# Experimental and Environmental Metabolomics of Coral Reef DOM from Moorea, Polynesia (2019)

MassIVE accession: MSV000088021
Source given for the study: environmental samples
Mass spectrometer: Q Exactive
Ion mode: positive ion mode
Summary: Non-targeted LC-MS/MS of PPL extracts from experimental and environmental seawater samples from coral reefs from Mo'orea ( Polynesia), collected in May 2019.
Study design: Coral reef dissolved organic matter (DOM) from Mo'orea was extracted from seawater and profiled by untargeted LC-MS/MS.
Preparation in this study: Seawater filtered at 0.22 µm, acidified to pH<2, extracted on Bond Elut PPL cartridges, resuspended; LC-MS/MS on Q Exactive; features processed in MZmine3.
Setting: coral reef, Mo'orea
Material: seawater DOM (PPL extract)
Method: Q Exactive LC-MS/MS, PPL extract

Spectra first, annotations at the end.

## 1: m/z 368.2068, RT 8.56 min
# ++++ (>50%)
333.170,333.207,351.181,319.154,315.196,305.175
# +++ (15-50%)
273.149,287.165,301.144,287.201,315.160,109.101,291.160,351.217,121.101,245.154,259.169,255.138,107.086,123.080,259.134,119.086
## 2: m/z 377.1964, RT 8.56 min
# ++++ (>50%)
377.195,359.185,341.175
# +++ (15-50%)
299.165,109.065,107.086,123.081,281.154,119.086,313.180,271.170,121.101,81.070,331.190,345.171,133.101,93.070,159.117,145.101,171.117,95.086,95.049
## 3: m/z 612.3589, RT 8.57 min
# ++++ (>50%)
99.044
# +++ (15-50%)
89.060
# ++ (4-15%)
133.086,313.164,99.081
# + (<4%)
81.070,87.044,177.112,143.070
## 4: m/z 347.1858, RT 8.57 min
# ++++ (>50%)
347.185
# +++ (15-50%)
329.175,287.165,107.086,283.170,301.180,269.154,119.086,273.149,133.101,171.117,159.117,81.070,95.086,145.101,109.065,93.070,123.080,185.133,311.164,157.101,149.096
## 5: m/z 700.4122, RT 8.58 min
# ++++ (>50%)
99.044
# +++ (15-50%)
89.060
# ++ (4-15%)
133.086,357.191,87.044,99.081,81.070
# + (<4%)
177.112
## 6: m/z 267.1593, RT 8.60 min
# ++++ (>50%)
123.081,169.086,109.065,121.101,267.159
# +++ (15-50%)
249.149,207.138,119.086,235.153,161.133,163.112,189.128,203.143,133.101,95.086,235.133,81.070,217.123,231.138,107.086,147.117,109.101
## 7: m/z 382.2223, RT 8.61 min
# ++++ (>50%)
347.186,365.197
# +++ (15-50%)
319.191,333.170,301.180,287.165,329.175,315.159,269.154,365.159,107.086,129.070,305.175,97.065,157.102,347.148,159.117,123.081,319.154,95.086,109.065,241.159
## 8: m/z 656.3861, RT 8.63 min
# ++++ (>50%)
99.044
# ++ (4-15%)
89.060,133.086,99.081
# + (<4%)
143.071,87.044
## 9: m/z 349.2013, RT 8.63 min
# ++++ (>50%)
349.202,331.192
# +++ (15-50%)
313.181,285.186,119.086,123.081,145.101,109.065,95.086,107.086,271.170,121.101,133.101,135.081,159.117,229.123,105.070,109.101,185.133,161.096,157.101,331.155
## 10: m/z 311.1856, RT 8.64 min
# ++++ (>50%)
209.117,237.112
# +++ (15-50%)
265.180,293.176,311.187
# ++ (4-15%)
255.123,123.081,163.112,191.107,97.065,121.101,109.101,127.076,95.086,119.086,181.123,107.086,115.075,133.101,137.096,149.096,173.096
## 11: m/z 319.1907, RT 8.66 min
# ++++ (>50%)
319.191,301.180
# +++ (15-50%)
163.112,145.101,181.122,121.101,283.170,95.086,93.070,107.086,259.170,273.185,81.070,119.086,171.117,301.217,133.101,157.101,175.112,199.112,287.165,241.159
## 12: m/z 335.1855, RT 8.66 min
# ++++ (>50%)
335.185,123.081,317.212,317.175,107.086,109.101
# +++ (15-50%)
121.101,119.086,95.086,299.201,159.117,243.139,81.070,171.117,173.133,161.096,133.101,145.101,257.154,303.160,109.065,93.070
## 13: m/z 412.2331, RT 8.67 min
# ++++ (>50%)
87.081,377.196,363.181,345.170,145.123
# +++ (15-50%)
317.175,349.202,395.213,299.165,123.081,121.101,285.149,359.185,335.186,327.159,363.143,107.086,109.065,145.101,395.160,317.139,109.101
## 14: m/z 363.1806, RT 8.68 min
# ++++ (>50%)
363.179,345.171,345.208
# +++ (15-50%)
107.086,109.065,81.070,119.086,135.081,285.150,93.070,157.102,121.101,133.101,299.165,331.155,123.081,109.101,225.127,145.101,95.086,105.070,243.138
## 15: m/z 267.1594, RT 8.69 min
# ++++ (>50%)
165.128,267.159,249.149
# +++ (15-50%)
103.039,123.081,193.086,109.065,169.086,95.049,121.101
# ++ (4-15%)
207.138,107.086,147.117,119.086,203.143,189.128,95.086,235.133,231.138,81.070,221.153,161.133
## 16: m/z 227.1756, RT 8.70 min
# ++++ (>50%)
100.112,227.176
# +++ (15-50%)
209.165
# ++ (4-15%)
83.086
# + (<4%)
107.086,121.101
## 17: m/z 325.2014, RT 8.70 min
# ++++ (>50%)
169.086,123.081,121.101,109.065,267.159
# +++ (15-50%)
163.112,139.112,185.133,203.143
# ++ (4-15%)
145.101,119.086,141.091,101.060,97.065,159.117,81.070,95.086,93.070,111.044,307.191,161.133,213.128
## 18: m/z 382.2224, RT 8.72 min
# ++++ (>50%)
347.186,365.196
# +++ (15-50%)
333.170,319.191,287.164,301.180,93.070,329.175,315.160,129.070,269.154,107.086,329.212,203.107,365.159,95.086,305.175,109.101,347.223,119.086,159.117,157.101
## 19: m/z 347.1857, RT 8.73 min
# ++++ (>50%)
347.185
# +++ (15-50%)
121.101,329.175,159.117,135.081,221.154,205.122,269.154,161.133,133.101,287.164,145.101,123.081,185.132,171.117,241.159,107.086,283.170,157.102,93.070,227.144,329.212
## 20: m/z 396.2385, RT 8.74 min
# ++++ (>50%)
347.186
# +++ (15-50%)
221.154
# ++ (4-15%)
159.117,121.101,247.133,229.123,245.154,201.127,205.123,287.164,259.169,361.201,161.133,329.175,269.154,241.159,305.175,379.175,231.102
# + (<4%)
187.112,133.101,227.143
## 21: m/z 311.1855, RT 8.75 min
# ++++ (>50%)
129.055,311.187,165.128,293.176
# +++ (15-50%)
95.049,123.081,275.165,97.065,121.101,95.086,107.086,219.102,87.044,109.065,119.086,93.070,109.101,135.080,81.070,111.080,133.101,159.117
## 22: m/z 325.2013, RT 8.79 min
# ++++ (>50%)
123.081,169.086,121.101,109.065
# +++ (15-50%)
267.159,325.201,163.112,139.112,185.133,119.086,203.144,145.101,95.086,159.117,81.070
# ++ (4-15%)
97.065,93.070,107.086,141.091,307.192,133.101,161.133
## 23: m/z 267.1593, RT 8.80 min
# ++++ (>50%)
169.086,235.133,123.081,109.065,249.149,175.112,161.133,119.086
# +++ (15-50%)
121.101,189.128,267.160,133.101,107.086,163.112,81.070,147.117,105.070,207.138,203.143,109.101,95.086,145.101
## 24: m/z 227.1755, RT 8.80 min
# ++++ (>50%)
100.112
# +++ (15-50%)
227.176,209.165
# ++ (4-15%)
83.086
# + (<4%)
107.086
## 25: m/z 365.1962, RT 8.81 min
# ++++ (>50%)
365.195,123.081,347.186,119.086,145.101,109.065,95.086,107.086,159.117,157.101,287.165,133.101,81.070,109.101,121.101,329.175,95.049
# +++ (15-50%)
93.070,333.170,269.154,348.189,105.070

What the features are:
1 (368.2068): Ion C19H30NO6+, likely [M+NH4]+ of C19H26O6; structure open.
Peaks:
  107.086: C8H11+
  109.101: C8H13+
  119.086: C9H11+
  121.101: C9H13+
  123.080: C8H11O+
  245.154: C16H21O2+
  255.138: C17H19O2+
  259.134: C16H19O3+
  259.169: C17H23O2+
  273.149: C17H21O3+ (C2H9NO3 lost)
  287.165: C18H23O3+ (CH7NO3 lost)
  291.160: C17H23O4+ (C2H7NO2 lost)
  301.144: C18H21O4+ (CH9NO2 lost)
  305.175: C18H25O4+ (CH5NO2 lost)
  315.160: C19H23O4+ (2 H2O + NH3 lost)
  319.154: C18H23O5+ (CH7NO lost)
  333.170: C19H25O5+ (H2O + NH3 lost)
  351.181: C19H27O6+ (NH3 lost)
2 (377.1964): Composition C21H29O6+; not identified further. Class: Prenol lipids.
Peaks:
  81.070: C6H9+
  93.070: C7H9+
  95.049: C6H7O+
  95.086: C7H11+
  107.086: C8H11+
  109.065: C7H9O+
  119.086: C9H11+
  121.101: C9H13+
  123.081: C8H11O+
  133.101: C10H13+
  145.101: C11H13+
  159.117: C12H15+
  171.117: C13H15+
  271.170: C18H23O2+
  281.154: C19H21O2+ (C2H8O4 lost)
  299.165: C19H23O3+ (C2H6O3 lost)
  313.180: C20H25O3+ (CH2O2 + H2O lost)
  331.190: C20H27O4+ (CH2O2 lost)
  341.175: C21H25O4+ (2 H2O lost)
  345.171: C20H25O5+ (CH4O lost)
  359.185: C21H27O5+ (H2O lost)
  377.195: C21H29O6+ (precursor)
3 (612.3589): Ion C28H54NO13+, likely [M+NH4]+ of C28H50O13; structure open. Class: Carboxylic acids and derivatives.
Peaks:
  89.060: C4H9O2+
  99.044: C5H7O2+
  99.081: C6H11O+
  133.086: C6H13O3+
  313.164: C16H25O6+
4 (347.1858): Composition C20H27O5+; not identified further.
Peaks:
  81.070: C6H9+
  93.070: C7H9+
  95.086: C7H11+
  107.086: C8H11+
  109.065: C7H9O+
  119.086: C9H11+
  123.080: C8H11O+
  133.101: C10H13+
  145.101: C11H13+
  149.096: C10H13O+
  157.101: C12H13+
  159.117: C12H15+
  171.117: C13H15+
  185.133: C14H17+
  269.154: C18H21O2+ (C2H6O3 lost)
  273.149: C17H21O3+ (C3H6O2 lost)
  283.170: C19H23O2+ (CH2O2 + H2O lost)
  287.165: C18H23O3+ (C2H4O2 lost)
  301.180: C19H25O3+ (CH2O2 lost)
  311.164: C20H23O3+ (2 H2O lost)
  329.175: C20H25O4+ (H2O lost)
  347.185: C20H27O5+ (precursor)
5 (700.4122): Ion C32H62NO15+, likely [M+NH4]+ of C32H58O15; structure open. Class: Carboxylic acids and derivatives.
Peaks:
  81.070: C6H9+
  87.044: C4H7O2+
  89.060: C4H9O2+
  99.044: C5H7O2+
  99.081: C6H11O+
  133.086: C6H13O3+
  357.191: C18H29O7+
6 (267.1593): Composition C15H23O4+; not identified further.
Peaks:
  81.070: C6H9+
  95.086: C7H11+
  107.086: C8H11+
  109.065: C7H9O+
  109.101: C8H13+
  119.086: C9H11+
  121.101: C9H13+
  123.081: C8H11O+
  133.101: C10H13+
  147.117: C11H15+
  161.133: C12H17+
  163.112: C11H15O+
  169.086: C9H13O3+ (C6H10O lost)
  189.128: C13H17O+ (C2H6O3 lost)
  203.143: C14H19O+ (CH2O2 + H2O lost)
  207.138: C13H19O2+ (C2H4O2 lost)
  217.123: C14H17O2+ (CH6O2 lost)
  231.138: C15H19O2+ (2 H2O lost)
  235.133: C14H19O3+ (CH4O lost)
  249.149: C15H21O3+ (H2O lost)
  267.159: C15H23O4+ (precursor)
7 (382.2223): Ion C20H32NO6+, likely [M+NH4]+ of C20H28O6; structure open.
Peaks:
  95.086: C7H11+
  97.065: C6H9O+
  107.086: C8H11+
  109.065: C7H9O+
  123.081: C8H11O+
  129.070: C10H9+
  157.102: C12H13+
  159.117: C12H15+
  241.159: C17H21O+
  269.154: C18H21O2+
  287.165: C18H23O3+ (C2H9NO3 lost)
  301.180: C19H25O3+ (CH7NO3 lost)
  305.175: C18H25O4+ (C2H7NO2 lost)
  315.159: C19H23O4+ (CH9NO2 lost)
  319.154: C18H23O5+ (C2H9NO lost)
  319.191: C19H27O4+ (CH5NO2 lost)
  329.175: C20H25O4+ (2 H2O + NH3 lost)
  333.170: C19H25O5+ (CH7NO lost)
  347.186: C20H27O5+ (H2O + NH3 lost)
  365.197: C20H29O6+ (NH3 lost)
8 (656.3861): Ion C30H58NO14+, likely [M+NH4]+ of C30H54O14; structure open. Class: Carboxylic acids and derivatives.
Peaks:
  89.060: C4H9O2+
  99.044: C5H7O2+
  99.081: C6H11O+
  133.086: C6H13O3+
9 (349.2013): Composition C20H29O5+; not identified further.
Peaks:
  95.086: C7H11+
  105.070: C8H9+
  107.086: C8H11+
  109.065: C7H9O+
  109.101: C8H13+
  119.086: C9H11+
  121.101: C9H13+
  123.081: C8H11O+
  133.101: C10H13+
  135.081: C9H11O+
  145.101: C11H13+
  157.101: C12H13+
  159.117: C12H15+
  161.096: C11H13O+
  185.133: C14H17+
  229.123: C15H17O2+
  271.170: C18H23O2+ (C2H6O3 lost)
  285.186: C19H25O2+ (CH2O2 + H2O lost)
  313.181: C20H25O3+ (2 H2O lost)
  331.192: C20H27O4+ (H2O lost)
  349.202: C20H29O5+ (precursor)
10 (311.1856): Composition C17H27O5+; not identified further.
Peaks:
  95.086: C7H11+
  97.065: C6H9O+
  107.086: C8H11+
  109.101: C8H13+
  115.075: C6H11O2+
  119.086: C9H11+
  121.101: C9H13+
  123.081: C8H11O+
  127.076: C7H11O2+
  133.101: C10H13+
  137.096: C9H13O+
  149.096: C10H13O+
  163.112: C11H15O+
  181.123: C11H17O2+
  191.107: C12H15O2+
  209.117: C12H17O3+
  237.112: C13H17O4+ (C4H10O lost)
  255.123: C13H19O5+ (C4H8 lost)
  265.180: C16H25O3+ (CH2O2 lost)
  293.176: C17H25O4+ (H2O lost)
  311.187: C17H27O5+ (precursor)
11 (319.1907): Composition C19H27O4+; not identified further.
Peaks:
  81.070: C6H9+
  93.070: C7H9+
  95.086: C7H11+
  107.086: C8H11+
  119.086: C9H11+
  121.101: C9H13+
  133.101: C10H13+
  145.101: C11H13+
  157.101: C12H13+
  163.112: C11H15O+
  171.117: C13H15+
  175.112: C12H15O+
  181.122: C11H17O2+
  199.112: C14H15O+
  241.159: C17H21O+ (C2H6O3 lost)
  259.170: C17H23O2+ (C2H4O2 lost)
  273.185: C18H25O2+ (CH2O2 lost)
  283.170: C19H23O2+ (2 H2O lost)
  287.165: C18H23O3+ (CH4O lost)
  301.180: C19H25O3+ (H2O lost)
  319.191: C19H27O4+ (precursor)
12 (335.1855): Composition C19H27O5+; not identified further.
Peaks:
  81.070: C6H9+
  93.070: C7H9+
  95.086: C7H11+
  107.086: C8H11+
  109.065: C7H9O+
  109.101: C8H13+
  119.086: C9H11+
  121.101: C9H13+
  123.081: C8H11O+
  133.101: C10H13+
  145.101: C11H13+
  159.117: C12H15+
  161.096: C11H13O+
  171.117: C13H15+
  173.133: C13H17+
  243.139: C16H19O2+ (C3H8O3 lost)
  257.154: C17H21O2+ (C2H6O3 lost)
  303.160: C18H23O4+ (CH4O lost)
  317.175: C19H25O4+ (H2O lost)
  335.185: C19H27O5+ (precursor)
13 (412.2331): Ion C21H34NO7+, likely [M+NH4]+ of C21H30O7; structure open.
Peaks:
  87.081: C5H11O+
  107.086: C8H11+
  109.065: C7H9O+
  109.101: C8H13+
  121.101: C9H13+
  123.081: C8H11O+
  145.101: C11H13+
  145.123: C8H17O2+
  285.149: C18H21O3+
  299.165: C19H23O3+
  317.139: C18H21O5+ (C3H13NO2 lost)
  317.175: C19H25O4+ (C2H9NO3 lost)
  327.159: C20H23O4+ (CH11NO3 lost)
  335.186: C19H27O5+ (C2H7NO2 lost)
  345.170: C20H25O5+ (CH9NO2 lost)
  349.202: C20H29O5+ (CH5NO2 lost)
  359.185: C21H27O5+ (2 H2O + NH3 lost)
  363.181: C20H27O6+ (CH7NO lost)
  377.196: C21H29O6+ (H2O + NH3 lost)
14 (363.1806): Composition C20H27O6+; not identified further.
Peaks:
  81.070: C6H9+
  93.070: C7H9+
  95.086: C7H11+
  105.070: C8H9+
  107.086: C8H11+
  109.065: C7H9O+
  109.101: C8H13+
  119.086: C9H11+
  121.101: C9H13+
  123.081: C8H11O+
  133.101: C10H13+
  135.081: C9H11O+
  145.101: C11H13+
  157.102: C12H13+
  225.127: C16H17O+
  243.138: C16H19O2+
  285.150: C18H21O3+ (C2H6O3 lost)
  299.165: C19H23O3+ (CH2O2 + H2O lost)
  331.155: C19H23O5+ (CH4O lost)
  345.171: C20H25O5+ (H2O lost)
  363.179: C20H27O6+ (precursor)
15 (267.1594): Composition C15H23O4+; not identified further.
Peaks:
  81.070: C6H9+
  95.049: C6H7O+
  95.086: C7H11+
  103.039: C4H7O3+
  107.086: C8H11+
  109.065: C7H9O+
  119.086: C9H11+
  121.101: C9H13+
  123.081: C8H11O+
  147.117: C11H15+
  161.133: C12H17+
  165.128: C11H17O+
  169.086: C9H13O3+ (C6H10O lost)
  189.128: C13H17O+ (C2H6O3 lost)
  193.086: C11H13O3+ (C4H10O lost)
  203.143: C14H19O+ (CH2O2 + H2O lost)
  207.138: C13H19O2+ (C2H4O2 lost)
  221.153: C14H21O2+ (CH2O2 lost)
  231.138: C15H19O2+ (2 H2O lost)
  235.133: C14H19O3+ (CH4O lost)
  249.149: C15H21O3+ (H2O lost)
  267.159: C15H23O4+ (precursor)
16 (227.1756): Composition C12H23N2O2+; not identified further.
Peaks:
  83.086: C6H11+
  100.112: C6H14N+
  209.165: C12H21N2O+ (H2O lost)
  227.176: C12H23N2O2+ (precursor)
17 (325.2014): Composition C18H29O5+; not identified further.
Peaks:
  81.070: C6H9+
  93.070: C7H9+
  95.086: C7H11+
  97.065: C6H9O+
  101.060: C5H9O2+
  109.065: C7H9O+
  111.044: C6H7O2+
  119.086: C9H11+
  121.101: C9H13+
  123.081: C8H11O+
  139.112: C9H15O+
  141.091: C8H13O2+
  145.101: C11H13+
  159.117: C12H15+
  161.133: C12H17+
  163.112: C11H15O+
  169.086: C9H13O3+
  203.143: C14H19O+
  213.128: C15H17O+
  267.159: C15H23O4+ (C3H6O lost)
  307.191: C18H27O4+ (H2O lost)
18 (382.2224): Ion C20H32NO6+, likely [M+NH4]+ of C20H28O6; structure open.
Peaks:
  93.070: C7H9+
  95.086: C7H11+
  107.086: C8H11+
  109.101: C8H13+
  119.086: C9H11+
  129.070: C10H9+
  157.101: C12H13+
  159.117: C12H15+
  203.107: C13H15O2+
  269.154: C18H21O2+
  287.164: C18H23O3+ (C2H9NO3 lost)
  301.180: C19H25O3+ (CH7NO3 lost)
  305.175: C18H25O4+ (C2H7NO2 lost)
  315.160: C19H23O4+ (CH9NO2 lost)
  319.191: C19H27O4+ (CH5NO2 lost)
  329.175: C20H25O4+ (2 H2O + NH3 lost)
  333.170: C19H25O5+ (CH7NO lost)
  347.186: C20H27O5+ (H2O + NH3 lost)
  365.196: C20H29O6+ (NH3 lost)
19 (347.1857): Composition C20H27O5+; not identified further.
Peaks:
  93.070: C7H9+
  107.086: C8H11+
  121.101: C9H13+
  123.081: C8H11O+
  133.101: C10H13+
  135.081: C9H11O+
  145.101: C11H13+
  157.102: C12H13+
  159.117: C12H15+
  161.133: C12H17+
  171.117: C13H15+
  185.132: C14H17+
  205.122: C13H17O2+
  221.154: C14H21O2+
  227.144: C16H19O+
  241.159: C17H21O+
  269.154: C18H21O2+ (C2H6O3 lost)
  283.170: C19H23O2+ (CH2O2 + H2O lost)
  287.164: C18H23O3+ (C2H4O2 lost)
  329.175: C20H25O4+ (H2O lost)
  347.185: C20H27O5+ (precursor)
20 (396.2385): Ion C21H34NO6+, likely [M+NH4]+ of C21H30O6; structure open.
Peaks:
  121.101: C9H13+
  159.117: C12H15+
  161.133: C12H17+
  201.127: C14H17O+
  205.123: C13H17O2+
  221.154: C14H21O2+
  245.154: C16H21O2+
  247.133: C15H19O3+
  259.169: C17H23O2+
  269.154: C18H21O2+
  287.164: C18H23O3+
  305.175: C18H25O4+ (C3H9NO2 lost)
  329.175: C20H25O4+ (CH9NO2 lost)
  347.186: C20H27O5+ (CH7NO lost)
  361.201: C21H29O5+ (H2O + NH3 lost)
21 (311.1855): Composition C17H27O5+; not identified further.
Peaks:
  81.070: C6H9+
  87.044: C4H7O2+
  93.070: C7H9+
  95.049: C6H7O+
  95.086: C7H11+
  97.065: C6H9O+
  107.086: C8H11+
  109.065: C7H9O+
  109.101: C8H13+
  111.080: C7H11O+
  119.086: C9H11+
  121.101: C9H13+
  123.081: C8H11O+
  129.055: C6H9O3+
  133.101: C10H13+
  135.080: C9H11O+
  159.117: C12H15+
  165.128: C11H17O+
  275.165: C17H23O3+ (2 H2O lost)
  293.176: C17H25O4+ (H2O lost)
  311.187: C17H27O5+ (precursor)
22 (325.2013): Composition C18H29O5+; not identified further.
Peaks:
  81.070: C6H9+
  93.070: C7H9+
  95.086: C7H11+
  97.065: C6H9O+
  107.086: C8H11+
  109.065: C7H9O+
  119.086: C9H11+
  121.101: C9H13+
  123.081: C8H11O+
  133.101: C10H13+
  139.112: C9H15O+
  141.091: C8H13O2+
  145.101: C11H13+
  159.117: C12H15+
  161.133: C12H17+
  163.112: C11H15O+
  169.086: C9H13O3+
  203.144: C14H19O+
  267.159: C15H23O4+ (C3H6O lost)
  325.201: C18H29O5+ (precursor)
23 (267.1593): Composition C15H23O4+; not identified further.
Peaks:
  81.070: C6H9+
  95.086: C7H11+
  105.070: C8H9+
  107.086: C8H11+
  109.065: C7H9O+
  109.101: C8H13+
  119.086: C9H11+
  121.101: C9H13+
  123.081: C8H11O+
  133.101: C10H13+
  145.101: C11H13+
  147.117: C11H15+
  161.133: C12H17+
  163.112: C11H15O+
  169.086: C9H13O3+ (C6H10O lost)
  175.112: C12H15O+ (C3H8O3 lost)
  189.128: C13H17O+ (C2H6O3 lost)
  203.143: C14H19O+ (CH2O2 + H2O lost)
  207.138: C13H19O2+ (C2H4O2 lost)
  235.133: C14H19O3+ (CH4O lost)
  249.149: C15H21O3+ (H2O lost)
  267.160: C15H23O4+ (precursor)
24 (227.1755): Composition C12H23N2O2+; not identified further.
Peaks:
  83.086: C6H11+
  100.112: C6H14N+
  209.165: C12H21N2O+ (H2O lost)
  227.176: C12H23N2O2+ (precursor)
25 (365.1962): Composition C20H29O6+; not identified further.
Peaks:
  81.070: C6H9+
  93.070: C7H9+
  95.049: C6H7O+
  95.086: C7H11+
  105.070: C8H9+
  107.086: C8H11+
  109.065: C7H9O+
  109.101: C8H13+
  119.086: C9H11+
  121.101: C9H13+
  123.081: C8H11O+
  133.101: C10H13+
  145.101: C11H13+
  157.101: C12H13+
  159.117: C12H15+
  269.154: C18H21O2+ (C2H8O4 lost)
  287.165: C18H23O3+ (C2H6O3 lost)
  329.175: C20H25O4+ (2 H2O lost)
  333.170: C19H25O5+ (CH4O lost)
  347.186: C20H27O5+ (H2O lost)
  365.195: C20H29O6+ (precursor)
